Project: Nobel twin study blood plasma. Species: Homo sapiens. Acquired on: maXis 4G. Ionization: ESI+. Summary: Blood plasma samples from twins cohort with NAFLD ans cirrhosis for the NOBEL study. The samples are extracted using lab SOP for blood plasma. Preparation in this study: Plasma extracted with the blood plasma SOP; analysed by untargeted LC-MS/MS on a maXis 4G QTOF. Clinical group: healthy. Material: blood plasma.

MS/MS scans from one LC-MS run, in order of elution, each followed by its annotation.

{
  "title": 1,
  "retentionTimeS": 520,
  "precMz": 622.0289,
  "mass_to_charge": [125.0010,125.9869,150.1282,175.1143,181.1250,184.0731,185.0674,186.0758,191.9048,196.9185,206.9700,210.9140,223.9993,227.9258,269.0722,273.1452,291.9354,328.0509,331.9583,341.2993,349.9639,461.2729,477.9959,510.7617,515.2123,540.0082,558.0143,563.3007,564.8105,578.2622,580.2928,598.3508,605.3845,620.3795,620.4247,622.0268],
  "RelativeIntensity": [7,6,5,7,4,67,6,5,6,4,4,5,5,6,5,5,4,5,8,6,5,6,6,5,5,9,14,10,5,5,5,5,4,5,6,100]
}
Unknown.

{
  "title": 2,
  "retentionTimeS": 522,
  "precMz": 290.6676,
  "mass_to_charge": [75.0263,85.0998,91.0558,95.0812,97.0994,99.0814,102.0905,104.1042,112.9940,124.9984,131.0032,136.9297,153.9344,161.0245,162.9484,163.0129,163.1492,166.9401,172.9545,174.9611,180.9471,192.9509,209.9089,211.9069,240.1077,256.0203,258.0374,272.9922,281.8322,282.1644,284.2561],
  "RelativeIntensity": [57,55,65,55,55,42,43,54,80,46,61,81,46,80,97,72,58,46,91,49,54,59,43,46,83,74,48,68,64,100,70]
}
No annotation.

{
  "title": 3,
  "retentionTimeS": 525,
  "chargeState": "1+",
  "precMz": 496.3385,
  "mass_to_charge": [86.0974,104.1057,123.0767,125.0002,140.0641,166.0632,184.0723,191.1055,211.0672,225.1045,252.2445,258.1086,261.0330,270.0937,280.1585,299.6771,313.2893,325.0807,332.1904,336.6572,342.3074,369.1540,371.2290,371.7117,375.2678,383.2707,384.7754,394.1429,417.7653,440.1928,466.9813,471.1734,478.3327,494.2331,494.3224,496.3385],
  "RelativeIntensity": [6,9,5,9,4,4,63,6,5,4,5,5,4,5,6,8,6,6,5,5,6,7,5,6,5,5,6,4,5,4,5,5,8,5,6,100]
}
[M+H]+ of LPC 16:0, C24H50NO7P (rule-based lipid annotation). The spectrum gives chain length, not branching or attachment site.
Peaks:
104.1057: C5H14NO+
125.0002: C2H6O4P+
191.1055: C12H15O2+
258.1086: C8H21NO6P+
383.2707: C22H40O3P+
496.3385: C24H51NO7P+ (precursor)

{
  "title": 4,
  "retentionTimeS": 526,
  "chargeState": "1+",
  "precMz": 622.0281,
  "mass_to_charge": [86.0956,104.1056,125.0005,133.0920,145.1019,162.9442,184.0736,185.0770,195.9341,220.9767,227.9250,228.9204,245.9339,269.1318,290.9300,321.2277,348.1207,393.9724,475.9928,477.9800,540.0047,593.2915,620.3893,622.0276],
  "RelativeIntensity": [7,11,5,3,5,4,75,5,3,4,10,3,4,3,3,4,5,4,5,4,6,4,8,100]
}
Best formula C18H16FN7O13S2 as [M+H]+; not identified further.
Peaks:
227.9250: C3H2NO7S2+
228.9204: C2HN2O7S2+
348.1207: C14H15FN7O3+
622.0276: C18H17FN7O13S2+ (precursor)

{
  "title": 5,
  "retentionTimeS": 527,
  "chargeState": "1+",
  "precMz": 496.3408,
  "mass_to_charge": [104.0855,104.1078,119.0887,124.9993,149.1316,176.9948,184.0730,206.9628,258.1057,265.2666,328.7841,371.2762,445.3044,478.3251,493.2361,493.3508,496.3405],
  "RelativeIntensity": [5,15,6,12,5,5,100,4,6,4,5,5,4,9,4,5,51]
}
Fragments are those of a lysophosphatidylcholine. Mass fits LPC 16:0, C24H50NO7P, as [M+H]+.
Peaks:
124.9993: C2H6O4P+
149.1316: C11H17+
176.9948: C5H6O5P+
496.3405: C24H51NO7P+ (precursor)

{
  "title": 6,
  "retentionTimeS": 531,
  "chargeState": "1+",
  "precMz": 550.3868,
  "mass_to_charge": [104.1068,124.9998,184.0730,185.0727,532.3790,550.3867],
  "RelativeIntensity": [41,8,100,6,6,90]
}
Lipid: LPC 20:1 (C28H56NO7P, [M+H]+).
Peaks:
104.1068: C5H14NO+
124.9998: C2H6O4P+
550.3867: C28H57NO7P+ (precursor)

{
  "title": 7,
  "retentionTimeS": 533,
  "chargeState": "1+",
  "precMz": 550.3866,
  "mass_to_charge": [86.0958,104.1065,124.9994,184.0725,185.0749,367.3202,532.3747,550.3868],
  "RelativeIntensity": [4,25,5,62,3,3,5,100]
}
[M+H]+ of LPC 20:1, C28H56NO7P (rule-based lipid annotation).
Peaks:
86.0958: C5H12N+
104.1065: C5H14NO+
124.9994: C2H6O4P+
367.3202: C23H43O3+
532.3747: C28H55NO6P+ (loss of H2O)
550.3868: C28H57NO7P+ (precursor)

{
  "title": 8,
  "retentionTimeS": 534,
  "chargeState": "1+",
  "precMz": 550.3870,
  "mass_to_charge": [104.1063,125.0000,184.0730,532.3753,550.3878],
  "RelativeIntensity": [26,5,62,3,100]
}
lysophosphatidylcholine; LPC 20:1; C28H56NO7P; [M+H]+. The chain is known only by its carbons and double bonds.
Peaks:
104.1063: C5H14NO+
125.0000: C2H6O4P+
532.3753: C28H55NO6P+ (loss of H2O)
550.3878: C28H57NO7P+ (precursor)

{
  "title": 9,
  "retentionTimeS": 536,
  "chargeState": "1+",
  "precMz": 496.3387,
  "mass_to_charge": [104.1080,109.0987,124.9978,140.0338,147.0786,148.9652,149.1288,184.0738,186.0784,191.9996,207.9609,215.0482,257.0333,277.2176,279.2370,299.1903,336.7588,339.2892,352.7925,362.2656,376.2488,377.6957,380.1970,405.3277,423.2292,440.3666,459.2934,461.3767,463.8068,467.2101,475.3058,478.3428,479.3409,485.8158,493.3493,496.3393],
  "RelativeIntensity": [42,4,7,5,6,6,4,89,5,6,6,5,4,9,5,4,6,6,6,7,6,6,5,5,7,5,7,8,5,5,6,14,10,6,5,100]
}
lysophosphatidylcholine; LPC 16:0; C24H50NO7P; [M+H]+.
Peaks:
140.0338: C6H6NO3+
339.2892: C21H39O3+
496.3393: C24H51NO7P+ (precursor)

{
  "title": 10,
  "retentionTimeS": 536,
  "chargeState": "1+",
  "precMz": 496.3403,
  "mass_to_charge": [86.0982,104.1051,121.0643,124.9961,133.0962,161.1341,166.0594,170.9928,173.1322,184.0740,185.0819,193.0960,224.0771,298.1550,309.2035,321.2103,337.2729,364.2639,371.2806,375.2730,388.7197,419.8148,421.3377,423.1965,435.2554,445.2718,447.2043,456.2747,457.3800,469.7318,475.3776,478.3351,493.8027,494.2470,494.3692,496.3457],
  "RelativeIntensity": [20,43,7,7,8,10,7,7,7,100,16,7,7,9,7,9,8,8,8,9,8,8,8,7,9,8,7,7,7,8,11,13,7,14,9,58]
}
lysophosphatidylcholine; LPC 16:0; C24H50NO7P; [M+H]+.
Peaks:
121.0643: C8H9O+
173.1322: C13H17+
185.0819: C12H11NO+•
337.2729: C21H37O3+

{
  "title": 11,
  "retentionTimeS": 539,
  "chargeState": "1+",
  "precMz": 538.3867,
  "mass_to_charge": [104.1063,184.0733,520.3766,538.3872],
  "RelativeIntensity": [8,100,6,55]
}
Fragments are those of a lysophosphatidylcholine. Mass fits LPC 19:0, C27H56NO7P, as [M+H]+. The spectrum gives chain length, not branching or attachment site.
Peaks:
104.1063: C5H14NO+
538.3872: C27H57NO7P+ (precursor)

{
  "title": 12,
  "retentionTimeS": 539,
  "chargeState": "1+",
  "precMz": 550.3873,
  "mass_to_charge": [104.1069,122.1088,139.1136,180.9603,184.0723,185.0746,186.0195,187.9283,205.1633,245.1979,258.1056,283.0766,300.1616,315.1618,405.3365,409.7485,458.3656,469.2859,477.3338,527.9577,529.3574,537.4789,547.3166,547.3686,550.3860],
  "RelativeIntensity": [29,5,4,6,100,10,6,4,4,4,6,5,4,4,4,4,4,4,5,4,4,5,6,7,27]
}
lysophosphatidylcholine; LPC 20:1; C28H56NO7P; [M+H]+.
Peaks:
104.1069: C5H14NO+
477.3338: C25H50O6P+ (loss of C3H7NO)
550.3860: C28H57NO7P+ (precursor)
